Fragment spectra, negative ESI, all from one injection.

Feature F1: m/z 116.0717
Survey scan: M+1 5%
strong (>30%): 116.0718 [precursor]
medium (5-30%): 73.0297 [C3H5O2- (loss of C2H5N)]
weak (<5%): 59.0136 [C2H3O2- (loss of C3H7N)] 74.0249 [C2H4NO2- (loss of C3H6)] 83.9482 98.0245
Composition C5H10NO2-; not identified further. tR 12.2 min. CE 40.

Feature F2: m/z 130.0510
strong (>30%): 88.0406 [C3H6NO2- (loss of C2H2O)]
medium (5-30%): 53.9272 84.9436 99.0463 130.0507 [precursor]
Composition C5H8NO3-; not identified further. tR 12.3 min. CE 40.

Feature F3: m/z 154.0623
strong (>30%): 59.0137 [C2H3O2- (loss of C4H5N3)]
medium (5-30%): 154.0626 [precursor]
weak (<5%): 93.0459 137.0358
Composition C6H8N3O2-; not identified further. tR 12.0 min. CE 40.

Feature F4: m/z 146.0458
strong (>30%): 59.0137 [C2H3O2- (loss of C3H5NO2)] 61.9884 85.0298 [C4H5O2- (loss of CH3NO2)] 102.0560 [C4H8NO2- (loss of CO2)] 128.0360 [C5H6NO3- (loss of H2O)] 146.0462 [precursor]
medium (5-30%): 87.0091 [C3H3O3- (loss of C2H5NO)] 94.9264 129.0199 [C5H5O4- (loss of NH3)]
Composition C5H8NO4-; not identified further. tR 12.0 min. CE 40.

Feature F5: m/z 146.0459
strong (>30%): 59.0137 [C2H3O2- (loss of C3H5NO2)] 61.9883 102.0560 [C4H8NO2- (loss of CO2)] 128.0357 [C5H6NO3- (loss of H2O)]
medium (5-30%): 57.0343 [C3H5O- (loss of C2H3NO3)] 75.0093 [C2H3O3- (loss of C3H5NO)] 85.0301 [C4H5O2- (loss of CH3NO2)] 87.0093 [C3H3O3- (loss of C2H5NO)] 146.0462 [precursor]
Composition C5H8NO4-; not identified further. Class: Carboxylic acids and derivatives. tR 12.2 min. CE 40.

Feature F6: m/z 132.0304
strong (>30%): 71.0140 [C3H3O2- (loss of CH3NO2)] 115.0038 [C4H3O4- (loss of NH3)]
medium (5-30%): 72.9932 [C2HO3- (loss of C2H5NO)] 88.0408 [C3H6NO2- (loss of CO2)] 89.0246 [C3H5O3- (loss of HNCO)]
Aspartic acid, NC(CC(=O)O)C(=O)O; C4H7NO4, [M-H]-. No standard was run. tR 12.3 min. CE 40.
Chance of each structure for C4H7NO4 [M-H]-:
- Aspartic acid, NC(CC(=O)O)C(=O)O 95%
- other 5%

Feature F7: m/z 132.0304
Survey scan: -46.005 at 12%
strong (>30%): 71.0140 [C3H3O2- (loss of CH3NO2)] 115.0038 [C4H3O4- (loss of NH3)]
medium (5-30%): 72.9932 [C2HO3- (loss of C2H5NO)] 88.0406 [C3H6NO2- (loss of CO2)] 89.0248 [C3H5O3- (loss of HNCO)]
weak (<5%): 132.0303 [precursor]
Composition C4H6NO4-; not identified further. tR 12.1 min. CE 40.

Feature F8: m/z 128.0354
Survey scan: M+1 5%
strong (>30%): 128.0355 [precursor]
weak (<5%): 50.0625 57.0343 [C3H5O- (loss of C2HNO2)] 67.0190 [C4H3O- (loss of CH3NO2)] 82.0301 [C4H4NO- (loss of CH2O2)] 84.0459 [C4H6NO- (loss of CO2)]
Composition C5H6NO3-; not identified further. tR 12.1 min. CE 40.

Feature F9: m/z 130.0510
strong (>30%): 88.0408 [C3H6NO2- (loss of C2H2O)] 130.0508 [precursor]
medium (5-30%): 60.0874 86.0615 [C4H8NO- (loss of CO2)] 105.9348
Composition C5H8NO3-; not identified further. Class: Carboxylic acids and derivatives. tR 12.1 min. CE 40.

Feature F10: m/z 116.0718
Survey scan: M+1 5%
strong (>30%): 116.0718 [precursor]
medium (5-30%): 73.0296 [C3H5O2- (loss of C2H5N)]
weak (<5%): 59.0136 [C2H3O2- (loss of C3H7N)] 59.9481 74.0248 [C2H4NO2- (loss of C3H6)]
Composition C5H10NO2-; not identified further. tR 12.0 min. CE 40.

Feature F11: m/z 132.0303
strong (>30%): 71.0139 [C3H3O2- (loss of CH3NO2)] 115.0038 [C4H3O4- (loss of NH3)]
medium (5-30%): 72.9933 [C2HO3- (loss of C2H5NO)] 88.0408 [C3H6NO2- (loss of CO2)] 89.0247 [C3H5O3- (loss of HNCO)]
weak (<5%): 132.0302 [precursor]
Composition C4H6NO4-; not identified further. tR 12.0 min. CE 40.

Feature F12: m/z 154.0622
strong (>30%): 59.0137 [C2H3O2- (loss of C4H5N3)]
weak (<5%): 154.0625 [precursor]
Composition C6H8N3O2-; not identified further. tR 12.2 min. CE 40.

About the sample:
Species: Mus musculus
MS platform: Thermo Q Exactive Orbitrap
Study design: Tests whether myeloid arginase-1 activity drives arginine depletion in the pancreatic tumor microenvironment. Orthotopic pancreatic tumors were grown in myeloid Arg1 knockout mice versus floxed controls, or in mice given the arginase inhibitor CB-1158 versus vehicle. Amino acids in tumor interstitial fluid were measured.
Genotype: myeloid Arg1 knockout (LysM-Cre; Arg1fl/fl)
Material: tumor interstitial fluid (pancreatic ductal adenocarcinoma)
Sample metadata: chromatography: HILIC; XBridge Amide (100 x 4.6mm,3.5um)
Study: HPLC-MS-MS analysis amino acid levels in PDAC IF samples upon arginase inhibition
